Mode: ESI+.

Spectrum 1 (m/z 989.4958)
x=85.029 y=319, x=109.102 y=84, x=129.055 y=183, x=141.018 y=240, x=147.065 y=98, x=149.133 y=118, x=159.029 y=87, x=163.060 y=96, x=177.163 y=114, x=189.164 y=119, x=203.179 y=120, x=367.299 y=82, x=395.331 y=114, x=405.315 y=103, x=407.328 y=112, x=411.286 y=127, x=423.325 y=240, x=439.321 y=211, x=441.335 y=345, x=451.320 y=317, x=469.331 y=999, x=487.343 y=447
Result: C48H77O21+; most likely C48H76O21 as [M+H]+. No structure assigned. Confidence 0.98. It comes off at 6.3 min.
Annotated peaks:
- 85.029 = C4H5O2+
- 109.102 = C8H13+
- 129.055 = C6H9O3+
- 141.018 = C6H5O4+
- 147.065 = C6H11O4+
- 149.133 = C11H17+
- 159.029 = C6H7O5+
- 163.060 = C6H11O5+
- 177.163 = C13H21+
- 189.164 = C14H21+
- 203.179 = C15H23+
- 367.299 = C26H39O+
- 395.331 = C28H43O+
- 405.315 = C29H41O+
- 423.325 = C29H43O2+
- 439.321 = C29H43O3+
- 441.335 = C29H45O3+
- 451.320 = C30H43O3+
- 469.331 = C30H45O4+
- 487.343 = C30H47O5+

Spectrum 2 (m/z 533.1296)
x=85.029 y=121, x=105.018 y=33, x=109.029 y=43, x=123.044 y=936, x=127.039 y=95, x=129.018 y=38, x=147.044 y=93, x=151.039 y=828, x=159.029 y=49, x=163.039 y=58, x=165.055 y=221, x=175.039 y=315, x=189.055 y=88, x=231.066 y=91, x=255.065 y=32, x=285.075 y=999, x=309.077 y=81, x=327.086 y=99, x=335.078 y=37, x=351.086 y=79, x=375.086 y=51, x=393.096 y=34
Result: [M+H]+ of Maackiain-3-O-glucosyl-6''-O-malonate (C25H24O13); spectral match. O=C(O)CC(=O)OCC1OC(Oc2ccc3c(c2)OCC2c4cc5c(cc4OC32)OCO5)C(O)C(O)C1O A positional isomer or stereoisomer could give the same spectrum. Belongs to Phenylpropanoids and polyketides / Isoflavonoids. It comes off at 6.7 min.
Annotated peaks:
- 85.029 = C4H5O2+
- 105.018 = C3H5O4+
- 123.044 = C7H7O2+
- 127.039 = C6H7O3+
- 147.044 = C9H7O2+
- 151.039 = C8H7O3+
- 159.029 = C6H7O5+
- 163.039 = C9H7O3+
- 165.055 = C9H9O3+
- 175.039 = C10H7O3+
- 189.055 = C11H9O3+
- 255.065 = C15H11O4+
- 285.075 = C16H13O5+
- 309.077 = C18H13O5+
- 327.086 = C18H15O6+
- 335.078 = C16H15O8+
- 351.086 = C20H15O6+
- 393.096 = C22H17O7+

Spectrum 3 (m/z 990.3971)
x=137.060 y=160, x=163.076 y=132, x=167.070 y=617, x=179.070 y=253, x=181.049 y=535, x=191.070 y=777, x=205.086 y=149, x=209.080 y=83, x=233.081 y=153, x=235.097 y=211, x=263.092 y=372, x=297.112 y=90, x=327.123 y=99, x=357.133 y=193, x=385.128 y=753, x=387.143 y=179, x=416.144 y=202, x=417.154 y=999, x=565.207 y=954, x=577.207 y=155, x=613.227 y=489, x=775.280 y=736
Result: The ion is C48H64NO21+. Likely class: Lignan glycosides. Confidence 0.95. It comes off at 6.2 min.
Annotated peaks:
- 137.060 = C8H9O2+
- 163.076 = C10H11O2+
- 167.070 = C9H11O3+
- 179.070 = C10H11O3+
- 181.049 = C9H9O4+
- 191.070 = C11H11O3+
- 205.086 = C12H13O3+
- 209.080 = C11H13O4+
- 233.081 = C13H13O4+
- 235.097 = C13H15O4+
- 263.092 = C14H15O5+
- 297.112 = C18H17O4+
- 327.123 = C19H19O5+
- 357.133 = C20H21O6+
- 385.128 = C21H21O7+
- 387.143 = C21H23O7+
- 416.144 = C32H18N+
- 417.154 = C22H25O8+
- 565.207 = C31H33O10+
- 577.207 = C32H33O10+
- 613.227 = C32H37O12+
- 775.280 = C38H47O17+

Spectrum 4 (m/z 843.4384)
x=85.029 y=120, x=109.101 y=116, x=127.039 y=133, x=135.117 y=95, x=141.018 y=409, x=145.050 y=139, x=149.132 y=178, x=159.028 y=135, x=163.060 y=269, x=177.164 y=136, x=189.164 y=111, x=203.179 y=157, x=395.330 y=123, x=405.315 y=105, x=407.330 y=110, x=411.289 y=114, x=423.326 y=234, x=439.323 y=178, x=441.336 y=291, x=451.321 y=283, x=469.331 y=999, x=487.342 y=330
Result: C42H67O17+; most likely C42H66O17 as [M+H]+. No structure assigned. Confidence 0.92. It comes off at 6.3 min.
Annotated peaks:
- 85.029 = C4H5O2+
- 109.101 = C8H13+
- 127.039 = C6H7O3+
- 135.117 = C10H15+
- 141.018 = C6H5O4+
- 145.050 = C6H9O4+
- 149.132 = C11H17+
- 159.028 = C6H7O5+
- 163.060 = C6H11O5+
- 177.164 = C13H21+
- 189.164 = C14H21+
- 203.179 = C15H23+
- 405.315 = C29H41O+
- 407.330 = C29H43O+
- 411.289 = C27H39O3+
- 423.326 = C29H43O2+
- 441.336 = C29H45O3+
- 451.321 = C30H43O3+
- 469.331 = C30H45O4+
- 487.342 = C30H47O5+

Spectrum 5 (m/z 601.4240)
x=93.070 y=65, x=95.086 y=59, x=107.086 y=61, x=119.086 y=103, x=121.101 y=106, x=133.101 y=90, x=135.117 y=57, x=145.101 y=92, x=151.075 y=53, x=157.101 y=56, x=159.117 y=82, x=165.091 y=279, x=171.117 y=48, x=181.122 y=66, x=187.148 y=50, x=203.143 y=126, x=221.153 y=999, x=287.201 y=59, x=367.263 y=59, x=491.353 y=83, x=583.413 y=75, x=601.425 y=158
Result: The ion is C40H57O4+. Likely class: Prenol lipids. Confidence 1.00. It comes off at 8.4 min.
Annotated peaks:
- 93.070 = C7H9+
- 95.086 = C7H11+
- 107.086 = C8H11+
- 119.086 = C9H11+
- 121.101 = C9H13+
- 133.101 = C10H13+
- 135.117 = C10H15+
- 145.101 = C11H13+
- 151.075 = C9H11O2+
- 157.101 = C12H13+
- 159.117 = C12H15+
- 165.091 = C10H13O2+
- 171.117 = C13H15+
- 181.122 = C11H17O2+
- 187.148 = C14H19+
- 203.143 = C14H19O+
- 221.153 = C14H21O2+
- 287.201 = C19H27O2+
- 367.263 = C25H35O2+
- 491.353 = C33H47O3+
- 583.413 = C40H55O3+ (H2O lost)
- 601.425 = C40H57O4+ precursor

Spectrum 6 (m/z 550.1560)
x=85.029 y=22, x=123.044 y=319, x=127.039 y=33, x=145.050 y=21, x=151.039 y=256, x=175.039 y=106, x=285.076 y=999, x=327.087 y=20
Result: Level 2: Maackiain-3-O-glucosyl-6''-O-malonate | C25H24O13 | [M+NH4]+ | O=C(O)CC(=O)OCC1OC(Oc2ccc3c(c2)OCC2c4cc5c(cc4OC32)OCO5)C(O)C(O)C1O Regioisomers cannot be ruled out by MS2. Belongs to Phenylpropanoids and polyketides > Isoflavonoids. It comes off at 6.7 min.
Annotated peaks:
- 85.029 = C4H5O2+
- 123.044 = C7H7O2+
- 127.039 = C6H7O3+
- 145.050 = C6H9O4+
- 151.039 = C8H7O3+
- 175.039 = C10H7O3+
- 285.076 = C16H13O5+
- 327.087 = C18H15O6+

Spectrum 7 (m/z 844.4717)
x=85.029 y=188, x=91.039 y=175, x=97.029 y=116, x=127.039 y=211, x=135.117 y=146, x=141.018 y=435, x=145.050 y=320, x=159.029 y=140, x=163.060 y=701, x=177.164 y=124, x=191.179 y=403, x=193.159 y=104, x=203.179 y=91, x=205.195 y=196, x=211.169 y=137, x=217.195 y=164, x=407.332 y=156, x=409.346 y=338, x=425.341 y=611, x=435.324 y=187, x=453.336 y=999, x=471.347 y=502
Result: C42H70NO16+; most likely C42H66O16 as [M+NH4]+. No structure assigned. Confidence 0.94. It comes off at 6.5 min.
Annotated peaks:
- 85.029 = C4H5O2+
- 91.039 = C3H7O3+
- 97.029 = C5H5O2+
- 127.039 = C6H7O3+
- 135.117 = C10H15+
- 141.018 = C6H5O4+
- 145.050 = C6H9O4+
- 159.029 = C6H7O5+
- 163.060 = C6H11O5+
- 177.164 = C13H21+
- 191.179 = C14H23+
- 193.159 = C13H21O+
- 203.179 = C15H23+
- 205.195 = C15H25+
- 211.169 = C13H23O2+
- 217.195 = C16H25+
- 407.332 = C29H43O+
- 409.346 = C29H45O+
- 425.341 = C29H45O2+
- 453.336 = C30H45O3+
- 471.347 = C30H47O4+

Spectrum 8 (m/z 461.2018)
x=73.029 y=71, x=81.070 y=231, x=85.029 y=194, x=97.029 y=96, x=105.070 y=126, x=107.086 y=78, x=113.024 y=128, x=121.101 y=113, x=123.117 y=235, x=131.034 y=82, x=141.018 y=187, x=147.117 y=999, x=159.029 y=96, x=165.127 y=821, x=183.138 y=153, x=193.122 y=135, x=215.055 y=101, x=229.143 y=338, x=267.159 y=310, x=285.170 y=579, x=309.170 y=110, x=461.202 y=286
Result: Tentative composition C21H33O11+. Confidence 0.78. It comes off at 6.4 min.
Annotated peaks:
- 73.029 = C3H5O2+
- 81.070 = C6H9+
- 85.029 = C4H5O2+
- 97.029 = C5H5O2+
- 105.070 = C8H9+
- 107.086 = C8H11+
- 113.024 = C5H5O3+
- 121.101 = C9H13+
- 123.117 = C9H15+
- 131.034 = C5H7O4+
- 141.018 = C6H5O4+
- 147.117 = C11H15+
- 159.029 = C6H7O5+
- 165.127 = C11H17O+
- 183.138 = C11H19O2+
- 193.122 = C12H17O2+
- 215.055 = C9H11O6+
- 229.143 = C12H21O4+
- 267.159 = C15H23O4+
- 285.170 = C15H25O5+
- 309.170 = C17H25O5+
- 461.202 = C21H33O11+ precursor

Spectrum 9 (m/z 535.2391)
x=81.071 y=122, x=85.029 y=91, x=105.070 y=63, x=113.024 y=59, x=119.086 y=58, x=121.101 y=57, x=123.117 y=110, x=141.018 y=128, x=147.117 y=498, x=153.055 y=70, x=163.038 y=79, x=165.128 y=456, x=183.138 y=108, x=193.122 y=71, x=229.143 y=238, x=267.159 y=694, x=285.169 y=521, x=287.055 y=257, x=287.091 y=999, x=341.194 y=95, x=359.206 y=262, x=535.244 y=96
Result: The ion is C24H39O13+. Confidence 0.93. It comes off at 6.2 min.
Annotated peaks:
- 81.071 = C6H9+
- 85.029 = C4H5O2+
- 105.070 = C8H9+
- 113.024 = C5H5O3+
- 119.086 = C9H11+
- 121.101 = C9H13+
- 123.117 = C9H15+
- 141.018 = C6H5O4+
- 147.117 = C11H15+
- 153.055 = C8H9O3+
- 163.038 = C9H7O3+
- 165.128 = C11H17O+
- 183.138 = C11H19O2+
- 193.122 = C12H17O2+
- 229.143 = C12H21O4+
- 267.159 = C15H23O4+
- 285.169 = C15H25O5+
- 287.055 = C15H11O6+
- 287.091 = C16H15O5+
- 359.206 = C18H31O7+
- 535.244 = C24H39O13+ precursor

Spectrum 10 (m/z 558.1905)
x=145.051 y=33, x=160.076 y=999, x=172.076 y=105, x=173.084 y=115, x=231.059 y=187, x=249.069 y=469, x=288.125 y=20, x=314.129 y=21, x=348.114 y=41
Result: No annotation. It comes off at 6.9 min.

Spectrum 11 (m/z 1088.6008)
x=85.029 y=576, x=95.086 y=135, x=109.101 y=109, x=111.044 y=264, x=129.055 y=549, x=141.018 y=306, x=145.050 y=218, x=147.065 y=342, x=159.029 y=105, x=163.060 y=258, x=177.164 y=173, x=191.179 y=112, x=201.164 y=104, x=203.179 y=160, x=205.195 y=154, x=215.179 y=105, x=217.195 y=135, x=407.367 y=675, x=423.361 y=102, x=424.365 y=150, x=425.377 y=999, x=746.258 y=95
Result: C54H90NO21+; most likely C54H86O21 as [M+NH4]+. No structure assigned. Confidence 0.97. It comes off at 6.9 min.
Annotated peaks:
- 85.029 = C4H5O2+
- 95.086 = C7H11+
- 109.101 = C8H13+
- 111.044 = C6H7O2+
- 129.055 = C6H9O3+
- 141.018 = C6H5O4+
- 145.050 = C6H9O4+
- 147.065 = C6H11O4+
- 159.029 = C6H7O5+
- 163.060 = C6H11O5+
- 177.164 = C13H21+
- 191.179 = C14H23+
- 201.164 = C15H21+
- 203.179 = C15H23+
- 205.195 = C15H25+
- 215.179 = C16H23+
- 217.195 = C16H25+
- 407.367 = C30H47+
- 423.361 = C30H47O+
- 425.377 = C30H49O+

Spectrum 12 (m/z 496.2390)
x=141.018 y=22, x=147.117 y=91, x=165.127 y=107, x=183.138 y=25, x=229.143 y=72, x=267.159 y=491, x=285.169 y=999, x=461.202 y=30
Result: C21H38NO12+; most likely C21H34O12 as [M+NH4]+. No structure assigned. Confidence 0.94. It comes off at 6.4 min.
Annotated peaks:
- 147.117 = C11H15+
- 165.127 = C11H17O+
- 229.143 = C12H21O4+
- 267.159 = C15H23O4+
- 285.169 = C15H25O5+

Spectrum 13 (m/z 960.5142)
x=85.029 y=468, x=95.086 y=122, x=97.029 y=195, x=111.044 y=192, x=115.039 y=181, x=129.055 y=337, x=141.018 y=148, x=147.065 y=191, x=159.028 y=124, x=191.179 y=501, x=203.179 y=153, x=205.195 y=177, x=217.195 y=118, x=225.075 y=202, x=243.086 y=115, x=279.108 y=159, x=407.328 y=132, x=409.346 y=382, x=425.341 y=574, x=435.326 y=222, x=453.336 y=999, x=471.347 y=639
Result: C47H78NO19+; most likely C47H74O19 as [M+NH4]+. No structure assigned. Confidence 0.98. It comes off at 6.5 min.
Annotated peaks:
- 85.029 = C4H5O2+
- 95.086 = C7H11+
- 97.029 = C5H5O2+
- 111.044 = C6H7O2+
- 115.039 = C5H7O3+
- 129.055 = C6H9O3+
- 141.018 = C6H5O4+
- 147.065 = C6H11O4+
- 159.028 = C6H7O5+
- 191.179 = C14H23+
- 203.179 = C15H23+
- 205.195 = C15H25+
- 217.195 = C16H25+
- 225.075 = C11H13O5+
- 243.086 = C11H15O6+
- 279.108 = C11H19O8+
- 409.346 = C29H45O+
- 425.341 = C29H45O2+
- 435.326 = C30H43O2+
- 453.336 = C30H45O3+
- 471.347 = C30H47O4+

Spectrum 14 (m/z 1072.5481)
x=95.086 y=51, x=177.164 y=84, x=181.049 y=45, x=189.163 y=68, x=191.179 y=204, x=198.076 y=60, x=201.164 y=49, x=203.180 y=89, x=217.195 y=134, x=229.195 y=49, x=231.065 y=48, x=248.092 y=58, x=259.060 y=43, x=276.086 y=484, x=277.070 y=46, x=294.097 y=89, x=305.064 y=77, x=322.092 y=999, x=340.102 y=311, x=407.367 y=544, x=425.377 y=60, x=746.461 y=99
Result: Unassigned. It comes off at 6.7 min.

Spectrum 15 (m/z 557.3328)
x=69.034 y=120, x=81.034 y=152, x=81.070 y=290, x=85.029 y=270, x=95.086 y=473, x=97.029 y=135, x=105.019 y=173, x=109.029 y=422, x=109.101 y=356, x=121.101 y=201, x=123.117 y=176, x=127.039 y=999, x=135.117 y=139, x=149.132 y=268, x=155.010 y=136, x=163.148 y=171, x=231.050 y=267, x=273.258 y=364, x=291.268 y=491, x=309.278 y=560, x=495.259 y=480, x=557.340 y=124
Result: The ion is C29H49O10+. Likely class: Prenol lipids. Confidence 0.99. It comes off at 6.7 min.
Annotated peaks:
- 69.034 = C4H5O+
- 81.034 = C5H5O+
- 81.070 = C6H9+
- 85.029 = C4H5O2+
- 95.086 = C7H11+
- 97.029 = C5H5O2+
- 105.019 = C3H5O4+
- 109.029 = C6H5O2+
- 109.101 = C8H13+
- 121.101 = C9H13+
- 123.117 = C9H15+
- 127.039 = C6H7O3+
- 135.117 = C10H15+
- 149.132 = C11H17+
- 163.148 = C12H19+
- 231.050 = C9H11O7+
- 273.258 = C20H33+
- 291.268 = C20H35O+
- 495.259 = C26H39O9+ (C3H10O lost)

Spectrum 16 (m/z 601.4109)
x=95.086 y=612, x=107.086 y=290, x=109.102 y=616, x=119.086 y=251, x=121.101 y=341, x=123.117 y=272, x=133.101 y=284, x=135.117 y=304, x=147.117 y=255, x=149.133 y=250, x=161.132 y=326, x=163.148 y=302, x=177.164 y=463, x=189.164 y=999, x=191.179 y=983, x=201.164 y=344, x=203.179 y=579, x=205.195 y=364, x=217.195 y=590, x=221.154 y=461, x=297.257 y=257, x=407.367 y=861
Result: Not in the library, but it fragments like a known compound (CC(=O)OCC1(C)C(OC(C)=O)CCC2(C)CC3CCC4=C(CC(=O)C5C4(C)CCC(OC(C)=O)C5(C)C)CC3(C)CC21) offset by +2.0157 = +H2. 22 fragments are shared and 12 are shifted. Formula C36H56O7, [M+H]+. The formula is firmer than the structure. It comes off at 7.2 min.
Annotated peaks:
- 95.086 = C7H11+
- 107.086 = C8H11+
- 109.102 = C8H13+
- 119.086 = C9H11+
- 121.101 = C9H13+
- 123.117 = C9H15+
- 133.101 = C10H13+
- 135.117 = C10H15+
- 147.117 = C11H15+
- 149.133 = C11H17+
- 161.132 = C12H17+
- 163.148 = C12H19+
- 177.164 = C13H21+
- 189.164 = C14H21+
- 191.179 = C14H23+
- 201.164 = C15H21+
- 203.179 = C15H23+
- 205.195 = C15H25+
- 217.195 = C16H25+
- 407.367 = C30H47+

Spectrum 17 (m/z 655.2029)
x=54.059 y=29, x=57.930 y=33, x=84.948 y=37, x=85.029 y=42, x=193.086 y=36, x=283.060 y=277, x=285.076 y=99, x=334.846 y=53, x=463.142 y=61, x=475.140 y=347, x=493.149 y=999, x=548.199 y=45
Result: C33H35O14+; most likely C33H34O14 as [M+H]+. No structure assigned. Likely class: Isoflavonoids. Confidence 0.97. It comes off at 6.6 min.
Annotated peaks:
- 85.029 = C4H5O2+
- 283.060 = C16H11O5+
- 285.076 = C16H13O5+
- 475.140 = C27H23O8+
- 493.149 = C27H25O9+
Chance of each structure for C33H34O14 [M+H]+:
- COc1ccc(-c2coc3c4c(ccc3c2=O)OC(c2cc(OC)c(O)c(OC)c2)C(COC2OC(CO)C(O)C(O)C2O)O4)cc1 (in silico) (11%)
- COc1ccc(-c2coc3c4c(ccc3c2=O)OC(c2cc(OC)c(OC3OC(CO)C(O)C(O)C3O)c(OC)c2)C(CO)O4)cc1 (in silico) (6%)
- none of these (83%)

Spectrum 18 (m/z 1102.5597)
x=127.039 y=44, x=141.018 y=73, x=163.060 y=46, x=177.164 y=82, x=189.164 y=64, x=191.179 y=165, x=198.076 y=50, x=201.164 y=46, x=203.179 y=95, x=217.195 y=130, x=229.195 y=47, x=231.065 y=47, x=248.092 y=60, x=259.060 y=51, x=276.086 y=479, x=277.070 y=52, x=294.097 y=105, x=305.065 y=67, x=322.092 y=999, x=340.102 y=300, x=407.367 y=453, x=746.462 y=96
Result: Unassigned. It comes off at 6.6 min.

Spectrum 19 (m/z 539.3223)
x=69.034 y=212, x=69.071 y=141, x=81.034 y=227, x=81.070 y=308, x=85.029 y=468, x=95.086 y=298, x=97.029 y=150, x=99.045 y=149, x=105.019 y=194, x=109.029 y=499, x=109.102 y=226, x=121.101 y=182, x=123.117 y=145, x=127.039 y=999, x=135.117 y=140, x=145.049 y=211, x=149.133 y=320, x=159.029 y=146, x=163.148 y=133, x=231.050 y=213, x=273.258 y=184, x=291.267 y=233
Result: The ion is C29H47O9+. Confidence 0.96. It comes off at 6.7 min.
Annotated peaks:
- 69.034 = C4H5O+
- 69.071 = C5H9+
- 81.034 = C5H5O+
- 81.070 = C6H9+
- 85.029 = C4H5O2+
- 95.086 = C7H11+
- 97.029 = C5H5O2+
- 99.045 = C5H7O2+
- 105.019 = C3H5O4+
- 109.029 = C6H5O2+
- 109.102 = C8H13+
- 121.101 = C9H13+
- 123.117 = C9H15+
- 127.039 = C6H7O3+
- 135.117 = C10H15+
- 145.049 = C6H9O4+
- 149.133 = C11H17+
- 159.029 = C6H7O5+
- 163.148 = C12H19+
- 231.050 = C9H11O7+
- 273.258 = C20H33+
- 291.267 = C20H35O+

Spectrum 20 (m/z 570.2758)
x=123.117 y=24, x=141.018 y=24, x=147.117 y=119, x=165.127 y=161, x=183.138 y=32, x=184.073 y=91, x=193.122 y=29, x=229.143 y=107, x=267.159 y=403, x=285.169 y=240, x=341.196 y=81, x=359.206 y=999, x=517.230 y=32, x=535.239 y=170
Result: Tentative composition C24H44NO14+. Confidence 0.67. It comes off at 6.2 min.
Annotated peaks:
- 147.117 = C11H15+
- 165.127 = C11H17O+
- 229.143 = C12H21O4+
- 267.159 = C15H23O4+
- 285.169 = C15H25O5+
- 341.196 = C18H29O6+
- 359.206 = C18H31O7+
- 535.239 = C24H39O13+ (H2O + NH3 lost)
Chance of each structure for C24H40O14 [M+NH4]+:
- CCCCCCC=CC(CC(=O)OC1C(OC2OC(CO)C(O)C(O)C2O)OC(CO)C(O)C1O)C(=O)O (16%)
- CCCCCCC=CC(CC(=O)O)C(=O)OC1C(O)C(CO)OC(OC2OC(CO)C(O)C(O)C2O)C1O (4%)
- none of these (80%)

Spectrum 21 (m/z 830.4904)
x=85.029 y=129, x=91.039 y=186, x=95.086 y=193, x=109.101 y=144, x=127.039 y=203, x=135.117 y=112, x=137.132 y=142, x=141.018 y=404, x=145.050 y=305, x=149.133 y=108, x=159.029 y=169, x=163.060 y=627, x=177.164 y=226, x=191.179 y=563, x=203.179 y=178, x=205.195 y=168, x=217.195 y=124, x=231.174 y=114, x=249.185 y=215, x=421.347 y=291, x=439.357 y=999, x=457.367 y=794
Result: C42H72NO15+; most likely C42H68O15 as [M+NH4]+. No structure assigned. Likely class: Prenol lipids. Confidence 0.90. It comes off at 6.5 min.
Annotated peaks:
- 85.029 = C4H5O2+
- 91.039 = C3H7O3+
- 95.086 = C7H11+
- 109.101 = C8H13+
- 127.039 = C6H7O3+
- 135.117 = C10H15+
- 137.132 = C10H17+
- 141.018 = C6H5O4+
- 145.050 = C6H9O4+
- 149.133 = C11H17+
- 159.029 = C6H7O5+
- 163.060 = C6H11O5+
- 177.164 = C13H21+
- 191.179 = C14H23+
- 203.179 = C15H23+
- 205.195 = C15H25+
- 217.195 = C16H25+
- 231.174 = C16H23O+
- 249.185 = C16H25O2+
- 421.347 = C30H45O+
- 439.357 = C30H47O2+
- 457.367 = C30H49O3+
Chance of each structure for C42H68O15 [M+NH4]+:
- CC1(CO)CCC2(CO)C(O)CC3(C)C(=CCC4C5(C)CCC(OC6OC(C(=O)O)C(O)C(OC7OC(CO)C(O)C(O)C7O)C6O)C(C)(C)C5CCC43C)C2C1 (29%)
- CC1(C)CCC2(C(O)OC3OC(CO)C(O)C(O)C3O)CCC3(C)C(=CCC4C5(C)CC(O)C(OC6OC(C(=O)O)C(O)C(O)C6O)C(C)(C)C5CCC43C)C2C1 (6%)
- none of these (65%)

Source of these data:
Source: Brassica oleracea
Instrument: Orbitrap Fusion
Material: stem
Setting: botanical garden, adult live plants
Title: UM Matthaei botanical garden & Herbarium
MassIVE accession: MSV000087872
